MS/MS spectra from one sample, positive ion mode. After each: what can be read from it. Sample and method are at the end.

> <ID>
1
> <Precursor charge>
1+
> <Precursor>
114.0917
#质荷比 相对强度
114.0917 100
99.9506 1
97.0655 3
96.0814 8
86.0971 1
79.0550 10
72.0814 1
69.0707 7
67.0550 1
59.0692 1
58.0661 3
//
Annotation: The ion is C6H12NO+. Elutes at 621 s. Energy setting: 30.
Peak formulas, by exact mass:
- 58.0661 C3H8N+ loss of C3H4O
- 67.0550 C5H7+ loss of CH5NO
- 69.0707 C5H9+ loss of CH3NO
- 72.0814 C4H10N+ loss of C2H2O
- 79.0550 C6H7+ loss of H2O + NH3
- 86.0971 C5H12N+ loss of CO
- 96.0814 C6H10N+ loss of H2O
- 97.0655 C6H9O+ loss of NH3
- 114.0917 C6H12NO+ (precursor)

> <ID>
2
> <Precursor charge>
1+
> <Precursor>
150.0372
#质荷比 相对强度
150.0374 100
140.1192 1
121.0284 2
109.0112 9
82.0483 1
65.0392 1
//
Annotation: The ion is C8H8NS+. Class: Benzothiazoles. Elutes at 622 s. Energy setting: 30.
Peak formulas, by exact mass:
- 65.0392 C5H5+ loss of C3H3NS
- 109.0112 C6H5S+ loss of C2H3N
- 150.0374 C8H8NS+ (precursor)

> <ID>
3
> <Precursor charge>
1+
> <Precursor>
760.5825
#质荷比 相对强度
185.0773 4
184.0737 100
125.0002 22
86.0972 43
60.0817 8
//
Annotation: Fragments are those of a phosphatidylcholine. Mass fits PC 34:1, C42H82NO8P, as [M+H]+. Elutes at 622 s. Energy setting: 30.
Peak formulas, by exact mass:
- 60.0817 C3H10N+
- 86.0972 C5H12N+
- 125.0002 C2H6O4P+
- 184.0737 C5H15NO4P+

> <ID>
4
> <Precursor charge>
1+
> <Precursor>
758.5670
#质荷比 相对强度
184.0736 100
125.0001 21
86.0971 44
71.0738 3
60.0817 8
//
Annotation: [M+H]+ of PC 34:2, C42H80NO8P (rule-based lipid annotation). Elutes at 622 s. Energy setting: 30.
Peak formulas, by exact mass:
- 60.0817 C3H10N+
- 86.0971 C5H12N+
- 125.0001 C2H6O4P+
- 184.0736 C5H15NO4P+

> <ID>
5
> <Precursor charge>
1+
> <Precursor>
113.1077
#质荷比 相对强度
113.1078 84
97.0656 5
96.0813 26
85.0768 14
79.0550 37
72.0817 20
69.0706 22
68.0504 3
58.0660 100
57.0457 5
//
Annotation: Ion C6H13N2+, likely [M+H]+ of C6H12N2; structure open. Elutes at 624 s. Energy setting: 30.
Peak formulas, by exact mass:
- 57.0457 C2H5N2+ loss of C4H8
- 58.0660 C3H8N+ loss of C3H5N
- 69.0706 C5H9+ loss of CH4N2
- 72.0817 C4H10N+ loss of C2H3N
- 85.0768 C4H9N2+ loss of C2H4
- 96.0813 C6H10N+ loss of NH3
- 113.1078 C6H13N2+ (precursor)

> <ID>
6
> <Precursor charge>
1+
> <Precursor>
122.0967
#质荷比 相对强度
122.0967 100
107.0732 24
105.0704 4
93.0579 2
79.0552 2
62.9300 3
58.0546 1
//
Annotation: Ion C8H12N+, likely [M+H]+ of C8H11N; structure open. Elutes at 624 s. Energy setting: 30.
Structure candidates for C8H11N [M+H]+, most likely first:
- 0.30 3,5-Xylidine, Cc1cc(C)cc(N)c1
- 0.13 2,3-Xylidine, Cc1cccc(N)c1C
- 0.09 2,4-Dimethylaniline, Cc1ccc(N)c(C)c1
- 0.09 2,5-Xylidine, Cc1ccc(C)c(N)c1
- 0.39 other
Peak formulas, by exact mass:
- 79.0552 C6H7+ loss of C2H5N
- 105.0704 C8H9+ loss of NH3
- 107.0732 C7H9N+•
- 122.0967 C8H12N+ (precursor)

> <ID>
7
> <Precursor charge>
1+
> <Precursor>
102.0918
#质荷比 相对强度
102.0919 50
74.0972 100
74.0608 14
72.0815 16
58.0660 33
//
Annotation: The ion is C5H12NO+. Elutes at 624 s. Energy setting: 30.
Peak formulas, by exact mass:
- 58.0660 C3H8N+ loss of C2H4O
- 72.0815 C4H10N+ loss of CH2O
- 74.0608 C3H8NO+ loss of C2H4
- 74.0972 C4H12N+ loss of CO
- 102.0919 C5H12NO+ (precursor)

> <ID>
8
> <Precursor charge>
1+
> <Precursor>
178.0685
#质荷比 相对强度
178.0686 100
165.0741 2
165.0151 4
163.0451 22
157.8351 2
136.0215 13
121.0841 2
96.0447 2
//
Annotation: Ion C10H12NS+, likely [M+H]+ of C10H11NS; structure open. Elutes at 625 s. Energy setting: 30.
Structure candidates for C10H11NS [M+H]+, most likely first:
- 0.07 2-propan-2-yl-1,3-benzothiazole, CC(C)c1nc2ccccc2s1
- 0.04 2-propan-2-ylthieno[2,3-b]pyridine, CC(C)c1cc2cccnc2s1
- 0.89 other
Peak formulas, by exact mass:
- 136.0215 C7H6NS+ loss of C3H6
- 163.0451 C9H9NS+•
- 178.0686 C10H12NS+ (precursor)

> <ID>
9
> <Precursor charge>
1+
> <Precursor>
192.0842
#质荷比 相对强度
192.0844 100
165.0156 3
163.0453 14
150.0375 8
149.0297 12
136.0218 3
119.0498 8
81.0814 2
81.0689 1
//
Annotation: The ion is C11H14NS+. Elutes at 625 s. Energy setting: 30.
Peak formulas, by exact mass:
- 136.0218 C7H6NS+ loss of C4H8
- 149.0297 C8H7NS+•
- 150.0375 C8H8NS+ loss of C3H6
- 163.0453 C9H9NS+•
- 192.0844 C11H14NS+ (precursor)

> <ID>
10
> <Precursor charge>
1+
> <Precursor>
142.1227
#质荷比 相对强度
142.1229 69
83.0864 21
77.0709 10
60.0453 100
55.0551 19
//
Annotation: Ion C8H16NO+, likely [M+H]+ of C8H15NO; structure open. Elutes at 625 s. Energy setting: 30.
Structure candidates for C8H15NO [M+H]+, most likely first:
- 0.47 N-Cyclohexylacetamide, CC(=O)NC1CCCCC1
- 0.53 other
Peak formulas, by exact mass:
- 55.0551 C4H7+ loss of C4H9NO
- 60.0453 C2H6NO+ loss of C6H10
- 83.0864 C6H11+ loss of C2H5NO
- 142.1229 C8H16NO+ (precursor)

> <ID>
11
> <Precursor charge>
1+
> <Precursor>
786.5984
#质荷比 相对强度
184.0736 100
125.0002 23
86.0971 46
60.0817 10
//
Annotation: phosphatidylcholine; PC 36:2; C44H84NO8P; [M+H]+. Elutes at 625 s. Energy setting: 30.
Peak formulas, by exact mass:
- 60.0817 C3H10N+
- 86.0971 C5H12N+
- 125.0002 C2H6O4P+
- 184.0736 C5H15NO4P+

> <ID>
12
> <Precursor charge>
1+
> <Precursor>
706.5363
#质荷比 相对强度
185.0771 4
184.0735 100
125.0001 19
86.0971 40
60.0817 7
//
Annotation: Lipid: PC 30:0 (C38H76NO8P, [M+H]+). Sum composition; the individual chains are not resolved. Elutes at 627 s. Energy setting: 30.
Peak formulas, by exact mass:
- 60.0817 C3H10N+
- 86.0971 C5H12N+
- 125.0001 C2H6O4P+
- 184.0735 C5H15NO4P+

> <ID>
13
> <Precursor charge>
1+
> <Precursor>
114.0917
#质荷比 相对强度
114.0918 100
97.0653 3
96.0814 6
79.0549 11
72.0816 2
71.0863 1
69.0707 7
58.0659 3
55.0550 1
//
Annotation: The ion is C6H12NO+. Elutes at 627 s. Energy setting: 30.
Peak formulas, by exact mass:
- 55.0550 C4H7+ loss of C2H5NO
- 58.0659 C3H8N+ loss of C3H4O
- 69.0707 C5H9+ loss of CH3NO
- 71.0863 C5H11+ loss of HNCO
- 72.0816 C4H10N+ loss of C2H2O
- 79.0549 C6H7+ loss of H2O + NH3
- 96.0814 C6H10N+ loss of H2O
- 97.0653 C6H9O+ loss of NH3
- 114.0918 C6H12NO+ (precursor)

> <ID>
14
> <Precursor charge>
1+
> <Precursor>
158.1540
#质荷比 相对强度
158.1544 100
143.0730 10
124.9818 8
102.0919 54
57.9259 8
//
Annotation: The ion is C9H20NO+. Elutes at 628 s. Energy setting: 30.
Peak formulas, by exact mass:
- 102.0919 C5H12NO+ loss of C4H8
- 158.1544 C9H20NO+ (precursor)

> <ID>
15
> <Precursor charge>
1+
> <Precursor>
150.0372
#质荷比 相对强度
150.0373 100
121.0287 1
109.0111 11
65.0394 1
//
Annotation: The ion is C8H8NS+. Class: Benzothiazoles. Elutes at 629 s. Energy setting: 30.
Peak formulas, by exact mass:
- 65.0394 C5H5+ loss of C3H3NS
- 109.0111 C6H5S+ loss of C2H3N
- 150.0373 C8H8NS+ (precursor)

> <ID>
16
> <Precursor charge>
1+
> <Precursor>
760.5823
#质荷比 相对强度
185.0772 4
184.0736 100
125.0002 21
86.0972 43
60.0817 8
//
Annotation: Lipid: PC 34:1 (C42H82NO8P, [M+H]+). Elutes at 629 s. Energy setting: 30.
Peak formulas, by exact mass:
- 60.0817 C3H10N+
- 86.0972 C5H12N+
- 125.0002 C2H6O4P+
- 184.0736 C5H15NO4P+

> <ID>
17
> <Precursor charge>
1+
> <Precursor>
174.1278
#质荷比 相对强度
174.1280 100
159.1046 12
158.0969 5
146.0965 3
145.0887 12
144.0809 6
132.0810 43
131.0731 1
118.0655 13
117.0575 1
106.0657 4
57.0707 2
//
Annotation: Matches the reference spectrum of 2,2,4-Trimethyl-1,2-dihydroquinoline. Formula C12H15N, ion [M+H]+, structure CC1=CC(C)(C)Nc2ccccc21. Class: Organoheterocyclic compounds > Quinolines and derivatives. Elutes at 630 s. Energy setting: 30.
Peak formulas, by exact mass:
- 118.0655 C8H8N+ loss of C4H8
- 132.0810 C9H10N+ loss of C3H6
- 144.0809 C10H10N+ loss of C2H6
- 145.0887 C10H11N+•
- 158.0969 C11H12N+ loss of CH4
- 159.1046 C11H13N+•
- 174.1280 C12H16N+ (precursor)

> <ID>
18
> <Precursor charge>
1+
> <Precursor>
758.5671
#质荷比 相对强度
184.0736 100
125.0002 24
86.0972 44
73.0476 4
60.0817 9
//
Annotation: [M+H]+ of PC 34:2, C42H80NO8P (rule-based lipid annotation). Elutes at 631 s. Energy setting: 30.
Peak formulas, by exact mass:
- 60.0817 C3H10N+
- 86.0972 C5H12N+
- 125.0002 C2H6O4P+
- 184.0736 C5H15NO4P+

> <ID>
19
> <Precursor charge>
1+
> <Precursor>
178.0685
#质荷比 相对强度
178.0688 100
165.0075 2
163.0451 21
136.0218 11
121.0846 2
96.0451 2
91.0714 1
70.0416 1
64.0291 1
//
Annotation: The ion is C10H12NS+. Elutes at 632 s. Energy setting: 30.
Peak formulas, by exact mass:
- 136.0218 C7H6NS+ loss of C3H6
- 163.0451 C9H9NS+•
- 178.0688 C10H12NS+ (precursor)

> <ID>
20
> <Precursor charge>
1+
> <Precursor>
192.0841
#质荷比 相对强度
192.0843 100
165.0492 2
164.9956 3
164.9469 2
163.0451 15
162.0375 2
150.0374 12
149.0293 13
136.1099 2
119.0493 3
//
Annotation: The ion is C11H14NS+. Elutes at 632 s. Energy setting: 30.
Peak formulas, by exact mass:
- 149.0293 C8H7NS+•
- 150.0374 C8H8NS+ loss of C3H6
- 162.0375 C9H8NS+ loss of C2H6
- 163.0451 C9H9NS+•
- 192.0843 C11H14NS+ (precursor)

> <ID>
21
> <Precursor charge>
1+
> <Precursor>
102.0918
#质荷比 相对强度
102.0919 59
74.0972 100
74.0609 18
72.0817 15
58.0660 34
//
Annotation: The ion is C5H12NO+. Elutes at 632 s. Energy setting: 30.
Peak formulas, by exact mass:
- 58.0660 C3H8N+ loss of C2H4O
- 72.0817 C4H10N+ loss of CH2O
- 74.0609 C3H8NO+ loss of C2H4
- 74.0972 C4H12N+ loss of CO
- 102.0919 C5H12NO+ (precursor)

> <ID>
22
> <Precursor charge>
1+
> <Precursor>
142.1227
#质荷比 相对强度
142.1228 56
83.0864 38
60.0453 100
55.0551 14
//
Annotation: Ion C8H16NO+, likely [M+H]+ of C8H15NO; structure open. Elutes at 634 s. Energy setting: 30.
Structure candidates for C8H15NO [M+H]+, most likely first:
- 0.47 N-Cyclohexylacetamide, CC(=O)NC1CCCCC1
- 0.53 other
Peak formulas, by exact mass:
- 55.0551 C4H7+ loss of C4H9NO
- 60.0453 C2H6NO+ loss of C6H10
- 83.0864 C6H11+ loss of C2H5NO
- 142.1228 C8H16NO+ (precursor)

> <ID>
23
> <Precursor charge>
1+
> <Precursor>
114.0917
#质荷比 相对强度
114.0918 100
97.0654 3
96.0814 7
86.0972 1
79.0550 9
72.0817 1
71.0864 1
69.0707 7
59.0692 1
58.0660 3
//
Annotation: Putatively Caprolactam (C6H11NO, [M+H]+): C1CCCCNC1=O Alternative with the same formula: Cyclohexanone oxime (ON=C1CCCCC1). (Organoheterocyclic compounds > Lactams). Elutes at 634 s. Energy setting: 30.
Peak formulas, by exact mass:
- 69.0707 C5H9+ loss of CH3NO
- 71.0864 C5H11+ loss of HNCO
- 72.0817 C4H10N+ loss of C2H2O
- 79.0550 C6H7+ loss of H2O + NH3
- 86.0972 C5H12N+ loss of CO
- 96.0814 C6H10N+ loss of H2O
- 97.0654 C6H9O+ loss of NH3
- 114.0918 C6H12NO+ (precursor)

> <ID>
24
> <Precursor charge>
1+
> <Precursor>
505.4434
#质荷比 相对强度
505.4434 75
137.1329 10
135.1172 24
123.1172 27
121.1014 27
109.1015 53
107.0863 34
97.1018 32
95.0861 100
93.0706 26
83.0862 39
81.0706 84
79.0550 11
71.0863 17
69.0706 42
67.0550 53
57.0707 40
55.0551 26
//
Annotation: Precursor ion composition C33H61OS+; no structure assigned. Elutes at 635 s. Energy setting: 30.
Peak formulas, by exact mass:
- 55.0551 C4H7+
- 57.0707 C4H9+
- 67.0550 C5H7+
- 69.0706 C5H9+
- 71.0863 C5H11+
- 79.0550 C6H7+
- 81.0706 C6H9+
- 83.0862 C6H11+
- 93.0706 C7H9+
- 95.0861 C7H11+
- 97.1018 C7H13+
- 107.0863 C8H11+
- 109.1015 C8H13+
- 121.1014 C9H13+
- 123.1172 C9H15+
- 135.1172 C10H15+
- 137.1329 C10H17+
- 505.4434 C33H61OS+ (precursor)

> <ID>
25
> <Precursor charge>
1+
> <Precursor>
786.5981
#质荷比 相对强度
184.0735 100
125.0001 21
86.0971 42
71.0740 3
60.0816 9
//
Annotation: phosphatidylcholine; PC 36:2; C44H84NO8P; [M+H]+. Elutes at 635 s. Energy setting: 30.
Peak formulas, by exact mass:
- 60.0816 C3H10N+
- 86.0971 C5H12N+
- 125.0001 C2H6O4P+
- 184.0735 C5H15NO4P+

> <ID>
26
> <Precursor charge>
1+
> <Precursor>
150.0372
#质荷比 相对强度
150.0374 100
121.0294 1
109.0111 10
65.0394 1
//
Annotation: The ion is C8H8NS+. Elutes at 636 s. Energy setting: 30.
Peak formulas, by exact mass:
- 65.0394 C5H5+ loss of C3H3NS
- 109.0111 C6H5S+ loss of C2H3N
- 150.0374 C8H8NS+ (precursor)

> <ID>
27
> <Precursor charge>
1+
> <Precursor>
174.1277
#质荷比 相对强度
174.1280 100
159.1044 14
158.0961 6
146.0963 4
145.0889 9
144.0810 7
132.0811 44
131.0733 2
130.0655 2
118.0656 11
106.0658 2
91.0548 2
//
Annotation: [M+H]+, C12H15N, CC1=CC(C)(C)Nc2ccccc21, 2,2,4-Trimethyl-1,2-dihydroquinoline [level 2]. Elutes at 637 s. Energy setting: 30.
Peak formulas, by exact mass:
- 118.0656 C8H8N+ loss of C4H8
- 132.0811 C9H10N+ loss of C3H6
- 144.0810 C10H10N+ loss of C2H6
- 145.0889 C10H11N+•
- 159.1044 C11H13N+•
- 174.1280 C12H16N+ (precursor)

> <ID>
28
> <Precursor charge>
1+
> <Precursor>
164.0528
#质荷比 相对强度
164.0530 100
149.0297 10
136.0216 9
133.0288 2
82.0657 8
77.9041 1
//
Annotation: Ion C9H10NS+, likely [M+H]+ of C9H9NS; structure open. Elutes at 637 s. Energy setting: 30.
Structure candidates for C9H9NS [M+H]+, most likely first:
- 0.43 2-ethyl-1,3-benzothiazole, CCc1nc2ccccc2s1
- 0.57 other
Peak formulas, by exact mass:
- 82.0657 C5H8N+ loss of C4H2S
- 136.0216 C7H6NS+ loss of C2H4
- 149.0297 C8H7NS+•
- 164.0530 C9H10NS+ (precursor)

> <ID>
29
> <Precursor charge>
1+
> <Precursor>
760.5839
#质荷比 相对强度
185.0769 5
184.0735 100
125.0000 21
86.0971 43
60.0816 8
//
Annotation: PC 34:1, C42H82NO8P, [M+H]+; phosphatidylcholine by its class-specific fragments. Only the total of carbons and double bonds is known. Elutes at 638 s. Energy setting: 30.
Peak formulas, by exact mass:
- 60.0816 C3H10N+
- 86.0971 C5H12N+
- 125.0000 C2H6O4P+
- 184.0735 C5H15NO4P+

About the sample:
Source: Homo sapiens
Instrument: Thermo Q Exactive Orbitrap
Method: positive mode, reversed phase
Material: cultured cells
Time: 24 h
Strain: T24 bladder cancer cell line
This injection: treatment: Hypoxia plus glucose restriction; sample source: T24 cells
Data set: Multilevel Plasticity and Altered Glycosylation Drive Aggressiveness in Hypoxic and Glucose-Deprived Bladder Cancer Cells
